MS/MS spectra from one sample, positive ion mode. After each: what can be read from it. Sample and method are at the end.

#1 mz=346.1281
300.086 | 100 = C16H14NO5+; 286.106 | 49 = C16H16NO4+; 282.077 | 22 = C16H12NO4+; 301.090 | 20; 302.094 | 7; 102.899 | 5; 258.075 | 5 = C14H12NO4+; 328.118 | 5 = C18H18NO5+; 287.109 | 5; 198.091 | 5 = C13H12NO+
ID: Likely formula C18H19NO6 ([M+H]+, ion C18H20NO6+). Estimated probability 0.82. Eluted at 256 s.

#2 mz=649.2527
336.120 | 100 = C18H19NNaO4+; 337.125 | 20; 334.104 | 12 = C18H17NNaO4+; 184.071 | 5
ID: Ion formula C36H38N2NaO8+; adduct and structure open. Estimated probability 0.91. Eluted at 344 s.

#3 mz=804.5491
184.072 | 100; 146.981 | 35; 804.550 | 20 = C46H79NO8P+ precursor; 621.485 | 15; 745.478 | 10 = C43H70O8P+; 625.514 | 9; 749.508 | 8 = C43H74O8P+; 622.487 | 8; 86.096 | 7 = C5H12N+; 746.478 | 6 = C42H69NO8P+; 623.500 | 5 = C34H72O7P+; 747.490 | 4
ID: Ion formula C46H79NO8P+; adduct and structure open. Class: Glycerophospholipids. Estimated probability 0.94. Eluted at 558 s.

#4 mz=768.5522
184.073 | 100; 627.535 | 35 = C41H71O4+; 164.008 | 27; 146.982 | 22; 628.539 | 17; 768.557 | 16 = C43H79NO8P+ precursor; 625.518 | 14; 341.307 | 12 = C24H39N+•; 766.540 | 12; 723.494 | 11 = C41H72O8P+; 629.547 | 10; 120.966 | 8; 626.528 | 7 = C37H73NO4P+; 628.371 | 6; 656.401 | 6; 185.076 | 6; 86.097 | 6 = C5H12N+; 603.540 | 6; 707.490 | 6; 125.000 | 6 = C2H6O4P+; 342.310 | 5; 709.480 | 5 = C40H70O8P+
ID: Ion formula C43H79NO8P+; adduct and structure open. Class: Glycerophospholipids. Estimated probability 0.99. Eluted at 579 s.

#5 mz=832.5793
184.072 | 100; 832.581 | 18 = C48H83NO8P+ precursor; 146.981 | 11; 649.517 | 10; 773.509 | 7 = C45H74O8P+; 650.521 | 6; 774.516 | 5
ID: Likely formula C48H82NO8P ([M+H]+, ion C48H83NO8P+). Class: Glycerophospholipids. Estimated probability 0.92. Eluted at 553 s.

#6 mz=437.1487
437.147 | 100 = C19H25N4O6S+ precursor; 186.033 | 57; 234.075 | 52 = C12H12NO4+; 250.108 | 43 = C13H16NO4+; 405.123 | 32 = C18H21N4O5S+; 124.089 | 26; 220.098 | 24; 120.045 | 20; 172.073 | 19; 314.071 | 18 = C16H14N2O3S+•; 232.098 | 18 = C13H14NO3+; 406.125 | 17; 144.081 | 16 = C10H10N+; 204.101 | 14 = C10H12N4O+•; 204.044 | 14; 248.089 | 14; 175.060 | 13 = C7H11O5+; 218.079 | 13 = C10H10N4O2+•; 120.081 | 12 = C8H10N+; 174.092 | 11 = C11H12NO+; 266.099 | 11 = C17H16NS+; 148.077 | 11
ID: Likely formula C19H24N4O6S ([M+H]+, ion C19H25N4O6S+). Estimated probability 0.93. Eluted at 188 s.

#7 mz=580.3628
439.341 | 100 = C26H47O5+; 184.073 | 24; 440.342 | 20; 99.044 | 11 = C5H7O2+; 395.316 | 9 = C24H43O4+; 173.078 | 6; 441.349 | 5 = C26H50O3P+; 341.312 | 5; 580.362 | 5 = C28H55NO9P+ precursor; 85.101 | 5 = C6H13+; 268.276 | 5; 113.133 | 5 = C8H17+; 525.898 | 4; 109.104 | 4
ID: Ion formula C28H55NO9P+; adduct and structure open. Class: Glycerophospholipids. Estimated probability 0.98. Eluted at 464 s.

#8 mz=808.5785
184.072 | 100; 808.583 | 30 = C44H84NNaO8P+ precursor; 146.982 | 19 = C2H5NaO4P+; 749.509 | 10 = C41H75NaO8P+; 625.517 | 7; 185.076 | 6; 603.535 | 5 = C39H71O4+; 626.519 | 5; 750.514 | 5
ID: Best formula C44H84NO8P as [M+Na]+; not identified further. Eluted at 588 s.

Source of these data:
Instrument: impact
Sample: setting: static 24-well plate, 37 C; medium: Soothill artificial sputum medium; run type: medium control; time: 72 h
Data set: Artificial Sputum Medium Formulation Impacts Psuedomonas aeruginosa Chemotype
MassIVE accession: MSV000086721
